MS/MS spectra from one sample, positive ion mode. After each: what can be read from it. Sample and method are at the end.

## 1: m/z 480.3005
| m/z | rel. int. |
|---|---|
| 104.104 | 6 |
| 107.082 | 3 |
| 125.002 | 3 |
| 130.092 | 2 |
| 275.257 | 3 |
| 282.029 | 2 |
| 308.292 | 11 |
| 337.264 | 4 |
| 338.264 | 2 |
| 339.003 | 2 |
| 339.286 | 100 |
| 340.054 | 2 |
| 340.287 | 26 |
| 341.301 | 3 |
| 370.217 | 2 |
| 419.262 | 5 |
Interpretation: Likely formula C23H46NO7P ([M+H]+, ion C23H47NO7P+). Likely class: Glycerophospholipids. It comes off at 576 s.
Peak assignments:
339.286 C21H39O3+ (C2H8NO4P lost)
308.292 C20H38NO+ (C3H9O6P lost)

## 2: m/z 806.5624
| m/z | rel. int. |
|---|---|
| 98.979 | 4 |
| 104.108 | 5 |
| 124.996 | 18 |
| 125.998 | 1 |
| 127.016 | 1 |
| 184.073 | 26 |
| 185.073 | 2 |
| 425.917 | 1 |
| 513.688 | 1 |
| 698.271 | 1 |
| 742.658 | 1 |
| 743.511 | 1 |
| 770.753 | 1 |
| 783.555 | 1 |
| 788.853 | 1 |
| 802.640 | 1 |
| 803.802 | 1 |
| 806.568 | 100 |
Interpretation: [M+H]+ of PC 38:6, C46H80NO8P (rule-based lipid annotation). It comes off at 588 s.
Peak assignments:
806.568 precursor
184.073 C5H15NO4P+

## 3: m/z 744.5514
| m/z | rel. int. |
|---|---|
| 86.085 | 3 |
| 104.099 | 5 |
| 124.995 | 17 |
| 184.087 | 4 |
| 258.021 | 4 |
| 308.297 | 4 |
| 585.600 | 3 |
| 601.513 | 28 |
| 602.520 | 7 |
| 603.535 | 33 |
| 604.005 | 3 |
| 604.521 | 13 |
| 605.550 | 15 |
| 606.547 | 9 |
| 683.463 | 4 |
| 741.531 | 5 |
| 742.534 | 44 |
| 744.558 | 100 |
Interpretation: phosphatidylethanolamine; PE 36:2; C41H78NO8P; [M+H]+. It comes off at 600 s.
Peak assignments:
744.558 precursor
605.550 C39H73O4+ (C2H6NO4P lost)
602.520 C35H73NO4P+ (C6H6O4 lost)
601.513 C39H69O4+ (C2H10NO4P lost)

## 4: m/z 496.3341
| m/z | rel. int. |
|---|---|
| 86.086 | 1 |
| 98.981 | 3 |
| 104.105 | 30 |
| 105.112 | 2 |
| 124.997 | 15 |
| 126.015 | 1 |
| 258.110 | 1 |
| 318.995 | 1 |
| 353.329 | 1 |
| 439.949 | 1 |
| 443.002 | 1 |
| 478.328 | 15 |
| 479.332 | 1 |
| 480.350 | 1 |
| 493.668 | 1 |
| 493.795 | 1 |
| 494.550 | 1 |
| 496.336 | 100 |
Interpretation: The ion is C24H51NO7P+. It comes off at 602 s.
Peak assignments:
496.336 precursor
478.328 C24H49NO6P+ (H2O lost)
104.105 C5H14NO+

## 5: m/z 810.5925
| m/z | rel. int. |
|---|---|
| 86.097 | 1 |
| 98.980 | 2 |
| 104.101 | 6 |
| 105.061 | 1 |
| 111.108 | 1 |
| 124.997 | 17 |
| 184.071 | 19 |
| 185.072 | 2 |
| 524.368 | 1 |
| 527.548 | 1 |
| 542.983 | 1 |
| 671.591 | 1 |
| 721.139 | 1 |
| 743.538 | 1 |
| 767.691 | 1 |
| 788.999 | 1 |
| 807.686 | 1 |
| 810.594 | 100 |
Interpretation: PC 38:4, C46H84NO8P, [M+H]+; phosphatidylcholine by its class-specific fragments. Only the total of carbons and double bonds is known. It comes off at 617 s.
Peak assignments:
810.594 precursor
524.368 C26H55NO7P+
184.071 C9H12O4+•

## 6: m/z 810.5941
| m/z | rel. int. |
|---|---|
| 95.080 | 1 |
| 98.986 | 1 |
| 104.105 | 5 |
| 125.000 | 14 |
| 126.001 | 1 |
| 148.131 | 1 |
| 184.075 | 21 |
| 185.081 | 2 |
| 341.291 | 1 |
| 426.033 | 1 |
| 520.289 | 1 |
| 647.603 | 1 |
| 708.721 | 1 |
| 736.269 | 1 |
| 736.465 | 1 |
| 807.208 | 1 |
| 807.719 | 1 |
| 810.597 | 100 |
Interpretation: [M+H]+ of PC 38:4, C46H84NO8P. It comes off at 686 s.
Peak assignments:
810.597 precursor
184.075 C12H10NO+
125.000 C2H6O4P+

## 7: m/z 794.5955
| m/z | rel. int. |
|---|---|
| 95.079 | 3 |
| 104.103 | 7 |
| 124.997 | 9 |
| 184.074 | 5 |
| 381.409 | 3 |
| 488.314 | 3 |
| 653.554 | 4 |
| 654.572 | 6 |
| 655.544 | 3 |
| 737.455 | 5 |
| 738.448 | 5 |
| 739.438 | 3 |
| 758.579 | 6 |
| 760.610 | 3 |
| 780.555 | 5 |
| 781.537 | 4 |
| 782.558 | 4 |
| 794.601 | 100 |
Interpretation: Level 3: PC O-38:5 | C46H84NO7P | [M+H]+. It comes off at 689 s.
Peak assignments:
794.601 precursor
758.579 C46H81NO5P+ (2 H2O lost)
488.314 C25H47NO6P+
184.074 C12H10NO+

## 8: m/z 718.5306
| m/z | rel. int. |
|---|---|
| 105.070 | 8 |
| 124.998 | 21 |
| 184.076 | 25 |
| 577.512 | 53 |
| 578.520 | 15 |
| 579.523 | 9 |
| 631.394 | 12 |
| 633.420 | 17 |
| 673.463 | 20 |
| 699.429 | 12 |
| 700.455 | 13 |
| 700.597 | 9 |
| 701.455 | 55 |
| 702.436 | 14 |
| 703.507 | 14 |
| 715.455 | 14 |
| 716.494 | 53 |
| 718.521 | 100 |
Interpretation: Precursor ion composition C39H77NO8P+; no structure assigned. It comes off at 696 s.
Peak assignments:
578.520 C33H73NO4P+ (C6H4O4 lost)
105.070 C8H9+

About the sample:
Species: Homo sapiens
Instrument: micrOTOF-Q II
Data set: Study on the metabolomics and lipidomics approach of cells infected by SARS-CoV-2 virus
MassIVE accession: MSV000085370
